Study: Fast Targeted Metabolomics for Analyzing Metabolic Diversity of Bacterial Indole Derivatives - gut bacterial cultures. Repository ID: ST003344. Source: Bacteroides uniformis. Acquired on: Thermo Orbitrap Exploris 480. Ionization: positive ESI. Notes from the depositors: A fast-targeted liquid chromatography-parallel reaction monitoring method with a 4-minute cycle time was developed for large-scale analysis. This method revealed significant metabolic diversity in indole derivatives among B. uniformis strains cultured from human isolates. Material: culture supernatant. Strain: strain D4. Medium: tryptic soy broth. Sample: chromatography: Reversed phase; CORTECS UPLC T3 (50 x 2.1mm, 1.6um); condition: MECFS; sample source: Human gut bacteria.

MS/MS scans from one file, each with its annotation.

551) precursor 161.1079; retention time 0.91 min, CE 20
- top (60-100%): 161.108 [precursor]
- mid (5-25%): 120.081 [C8H10N+ (C2H3N lost)], 144.081 [C10H10N+ (NH3 lost)]
- low (0-5%): 133.076 [C8H9N2+ (C2H4 lost)], 116.071, 153.815, 49.043, 64.978
Call: Composition C10H13N2+; not identified further. Confidence 0.91.

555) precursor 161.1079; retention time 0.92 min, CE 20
- top (60-100%): 161.108 [precursor]
- mid (5-25%): 144.081 [C10H10N+ (NH3 lost)], 120.081 [C8H10N+ (C2H3N lost)]
- low (0-5%): 116.071, 44.049 [C2H6N+], 66.980, 51.920, 132.017, 81.867
Call: Composition C10H13N2+; not identified further. Confidence 0.91.

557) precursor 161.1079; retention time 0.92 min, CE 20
- top (60-100%): 161.108 [precursor]
- mid (5-25%): 144.081 [C10H10N+ (NH3 lost)]
- low (0-5%): 120.081 [C8H10N+ (C2H3N lost)], 116.071, 153.860, 44.050 [C2H6N+], 49.914, 44.935
Call: Composition C10H13N2+; not identified further. Confidence 0.91.
